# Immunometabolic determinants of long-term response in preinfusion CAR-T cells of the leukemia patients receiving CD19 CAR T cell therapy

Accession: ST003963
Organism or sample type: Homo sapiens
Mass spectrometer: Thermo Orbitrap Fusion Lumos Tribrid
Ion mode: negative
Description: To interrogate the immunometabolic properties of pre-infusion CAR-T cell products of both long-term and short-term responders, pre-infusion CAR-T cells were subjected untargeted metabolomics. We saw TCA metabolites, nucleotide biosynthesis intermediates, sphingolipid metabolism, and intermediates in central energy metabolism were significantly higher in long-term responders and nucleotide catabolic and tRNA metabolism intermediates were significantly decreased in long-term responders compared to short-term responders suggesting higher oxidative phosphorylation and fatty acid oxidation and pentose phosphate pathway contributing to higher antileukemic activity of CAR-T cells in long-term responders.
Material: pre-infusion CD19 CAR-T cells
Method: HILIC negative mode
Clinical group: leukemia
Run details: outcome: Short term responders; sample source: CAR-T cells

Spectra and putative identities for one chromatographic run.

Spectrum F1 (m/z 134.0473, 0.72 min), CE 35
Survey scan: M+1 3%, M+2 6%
strong (>30%): 107.036 [C4H3N4- loss of HCN] 134.047 [C5H4N5- (precursor)]
medium (5-30%): 92.025 [C4H2N3- loss of CH2N2]
weak (<5%): 59.013 65.014 [C3HN2- loss of C2H3N3] 68.025 69.087 71.999 80.965 97.994 101.934 116.921 130.007
Interpretation: Best structure, with high confidence: Adenine, Nc1nc[nH]c2ncnc1-2 (C5H5N5, [M-H]-).
Candidates for C5H5N5 [M-H]-, with the chance of each: Adenine, Nc1nc[nH]c2ncnc1-2, p=0.94; other, p=0.06

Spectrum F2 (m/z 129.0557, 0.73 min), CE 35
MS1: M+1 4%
strong (>30%): 57.034 [C3H5O- loss of C3H4O2] 59.013 [C2H3O2- loss of C4H6O] 60.009 85.029 [C4H5O2- loss of C2H4O] 111.045 [C6H7O2- loss of H2O] 129.055 [C6H9O3- (precursor)]
medium (5-30%): 61.033 68.892 71.014 [C3H3O2- loss of C3H6O] 81.034 [C5H5O- loss of CH4O2] 83.050 [C5H7O- loss of CH2O2] 84.943 85.066 [C5H9O- loss of CO2] 87.008 [C3H3O3- loss of C3H6] 101.024 [C4H5O3- loss of C2H4] 101.035
Interpretation: The ion is C6H9O3-.

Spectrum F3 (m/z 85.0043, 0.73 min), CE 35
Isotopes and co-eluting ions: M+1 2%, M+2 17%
strong (>30%): 85.004 [C2HN2O2- (precursor)]
medium (5-30%): 57.993 [CNO2- loss of HCN]
weak (<5%): 59.071 68.001 [C2N2O-•]
Interpretation: C2HN2O2-; most likely C2H2N2O2 as [M-H]-. No structure assigned.
Candidates for C2H2N2O2 [M-H]-, with the chance of each: 1-cyano-N-hydroxyformamide, N#CC(=O)NO, p=0.25; other, p=0.75

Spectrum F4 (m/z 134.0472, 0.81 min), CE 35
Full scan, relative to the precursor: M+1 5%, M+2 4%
strong (>30%): 107.036 [C4H3N4- loss of HCN] 134.047 [C5H4N5- (precursor)]
medium (5-30%): 92.025 [C4H2N3- loss of CH2N2]
weak (<5%): 65.014 [C3HN2- loss of C2H3N3] 68.025 80.965 103.942 116.921 121.861
Interpretation: Best structure, with high confidence: Adenine, Nc1nc[nH]c2ncnc1-2 (C5H5N5, [M-H]-).
Candidates for C5H5N5 [M-H]-, with the chance of each: Adenine, Nc1nc[nH]c2ncnc1-2, p=0.95; other, p=0.05

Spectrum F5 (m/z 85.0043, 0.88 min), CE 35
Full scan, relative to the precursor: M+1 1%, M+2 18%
strong (>30%): 85.004 [C2HN2O2- (precursor)]
medium (5-30%): 57.993 [CNO2- loss of HCN]
weak (<5%): 68.001 [C2N2O-•]
Interpretation: C2HN2O2-; most likely C2H2N2O2 as [M-H]-. No structure assigned.
Candidates for C2H2N2O2 [M-H]-, with the chance of each: 1-cyano-N-hydroxyformamide, N#CC(=O)NO, p=0.50; Furoxan, [O-][n+]1ccno1, p=0.07; other, p=0.43

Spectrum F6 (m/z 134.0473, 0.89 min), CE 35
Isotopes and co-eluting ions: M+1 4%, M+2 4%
strong (>30%): 107.036 [C4H3N4- loss of HCN] 134.047 [C5H4N5- (precursor)]
medium (5-30%): 92.025 [C4H2N3- loss of CH2N2]
weak (<5%): 58.064 65.014 [C3HN2- loss of C2H3N3] 66.009 68.025 79.957 80.965 116.921
Interpretation: Best structure, with high confidence: Adenine, Nc1nc[nH]c2ncnc1-2 (C5H5N5, [M-H]-).
Candidates for C5H5N5 [M-H]-, with the chance of each: Adenine, Nc1nc[nH]c2ncnc1-2, p=0.95; other, p=0.05

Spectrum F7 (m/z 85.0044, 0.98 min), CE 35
strong (>30%): 85.004 [C2HN2O2- (precursor)]
medium (5-30%): 57.993 [CNO2- loss of HCN]
weak (<5%): 68.001 [C2N2O-•]
Interpretation: C2HN2O2-; most likely C2H2N2O2 as [M-H]-. No structure assigned.
Candidates for C2H2N2O2 [M-H]-, with the chance of each: 1-cyano-N-hydroxyformamide, N#CC(=O)NO, p=0.50; Furoxan, [O-][n+]1ccno1, p=0.07; other, p=0.43

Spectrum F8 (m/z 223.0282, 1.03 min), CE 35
strong (>30%): 223.028 [C7H11O6S- (precursor)]
medium (5-30%): 74.990 [C2H3OS- loss of C5H8O5] 93.001 [C2H5O2S- loss of C5H6O4] 149.009 [C4H5O6- loss of C3H6S] 206.996 [C6H7O6S- loss of CH4]
weak (<5%): 59.013 [C2H3O2- loss of C5H8O4S] 59.967 96.960 [HO4S- loss of C7H10O2] 127.898 137.166 150.989 151.040 163.906 179.107 195.139 210.763
Interpretation: Level 4: C7H12O6S | [M-H]-.

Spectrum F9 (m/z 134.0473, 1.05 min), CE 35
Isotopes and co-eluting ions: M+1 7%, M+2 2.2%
strong (>30%): 107.036 [C4H3N4- loss of HCN] 134.047 [C5H4N5- (precursor)]
medium (5-30%): 92.025 [C4H2N3- loss of CH2N2]
weak (<5%): 65.014 [C3HN2- loss of C2H3N3] 68.025 79.957 80.025 [C3H2N3- loss of C2H2N2] 80.965 93.009 100.926 101.933 116.920
Interpretation: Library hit: Adenine; C5H5N5; [M-H]-; Nc1ncnc2[nH]cnc12. Belongs to Imidazopyrimidines.

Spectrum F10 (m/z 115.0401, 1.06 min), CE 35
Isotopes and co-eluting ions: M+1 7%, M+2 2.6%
strong (>30%): 59.014 [C2H3O2- loss of C3H4O] 71.014 [C3H3O2- loss of C2H4O] 71.050 [C4H7O- loss of CO2] 97.931 115.040 [C5H7O3- (precursor)]
medium (5-30%): 56.060 68.995 69.034 [C4H5O- loss of CH2O2] 72.009 87.056 97.029 [C5H5O2- loss of H2O] 99.926
weak (<5%): 57.078 84.939
Interpretation: The ion is C5H7O3-.

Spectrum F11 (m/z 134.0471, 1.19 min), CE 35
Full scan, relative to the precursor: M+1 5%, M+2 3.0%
strong (>30%): 107.036 [C4H3N4- loss of HCN] 134.047 [C5H4N5- (precursor)]
medium (5-30%): 92.025 [C4H2N3- loss of CH2N2] 101.934 116.921
weak (<5%): 64.006 65.014 [C3HN2- loss of C2H3N3] 68.025 79.957 80.025 [C3H2N3- loss of C2H2N2] 80.965 93.009 100.926
Interpretation: Tentative: Adenine (C5H5N5, [M-H]-), Nc1ncnc2[nH]cnc12, or a close isomer. Belongs to Imidazopyrimidines.

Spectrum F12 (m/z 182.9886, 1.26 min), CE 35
strong (>30%): 68.995 [CF3- loss of C2HF3O2] 112.985 [C2F3O2- loss of CHF3]
medium (5-30%): 59.013 61.988
weak (<5%): 74.981 96.009 96.960 109.017 115.920 123.008 142.821 164.181
Interpretation: The ion is C3HF6O2-. Class: Organooxygen compounds.

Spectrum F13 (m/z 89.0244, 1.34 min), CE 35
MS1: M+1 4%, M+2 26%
strong (>30%): 89.024 [C3H5O3- (precursor)]
medium (5-30%): 52.028 59.014 [C2H3O2- loss of CH2O] 85.041
Interpretation: C3H5O3-; most likely C3H6O3 as [M-H]-. No structure assigned.
Candidates for C3H6O3 [M-H]-, with the chance of each: 3-hydroxypropionic acid, O=C(O)CCO, p=0.36; 3-(hydroxymethyl)oxiran-2-ol, OCC1OC1O, p=0.10; Methoxyacetic acid, COCC(=O)O, p=0.10; other, p=0.44

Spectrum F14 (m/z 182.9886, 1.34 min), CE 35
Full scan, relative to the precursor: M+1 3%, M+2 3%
strong (>30%): 68.995 [CF3- loss of C2HF3O2] 112.985 [C2F3O2- loss of CHF3]
medium (5-30%): 61.988
weak (<5%): 57.034 59.013 74.050 96.960 109.017 115.920 123.009 136.003 137.857
Interpretation: The ion is C3HF6O2-. Class: Organooxygen compounds.

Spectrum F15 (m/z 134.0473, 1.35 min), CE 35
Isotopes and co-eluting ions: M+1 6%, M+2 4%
strong (>30%): 107.036 [C4H3N4- loss of HCN] 134.047 [C5H4N5- (precursor)]
medium (5-30%): 80.965 92.025 [C4H2N3- loss of CH2N2]
weak (<5%): 65.014 [C3HN2- loss of C2H3N3] 68.025 88.967 93.009 116.920
Interpretation: Best structure, with high confidence: Adenine, Nc1nc[nH]c2ncnc1-2 (C5H5N5, [M-H]-).
Candidates for C5H5N5 [M-H]-, with the chance of each: Adenine, Nc1nc[nH]c2ncnc1-2, p=0.94; other, p=0.06

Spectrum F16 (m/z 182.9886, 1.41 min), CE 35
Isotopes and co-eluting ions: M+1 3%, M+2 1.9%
strong (>30%): 61.988 68.995 [CF3- loss of C2HF3O2] 112.985 [C2F3O2- loss of CHF3]
weak (<5%): 57.034 59.014 96.960 101.885 109.016 118.103 158.083
Interpretation: The ion is C3HF6O2-. Class: Organooxygen compounds.

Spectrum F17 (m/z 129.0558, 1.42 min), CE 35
strong (>30%): 57.034 [C3H5O- loss of C3H4O2] 59.014 [C2H3O2- loss of C4H6O] 60.009 85.029 [C4H5O2- loss of C2H4O] 87.009 [C3H3O3- loss of C3H6] 129.055 [C6H9O3- (precursor)]
medium (5-30%): 58.030 83.050 [C5H7O- loss of CH2O2] 85.066 [C5H9O- loss of CO2] 86.024 98.939 99.909 111.045 [C6H7O2- loss of H2O] 112.960
Interpretation: The ion is C6H9O3-.

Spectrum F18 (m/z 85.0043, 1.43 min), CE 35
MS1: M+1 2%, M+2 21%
strong (>30%): 85.004 [C2HN2O2- (precursor)]
medium (5-30%): 57.993 [CNO2- loss of HCN]
weak (<5%): 66.998 68.001 [C2N2O-•] 68.956
Interpretation: C2HN2O2-; most likely C2H2N2O2 as [M-H]-. No structure assigned.
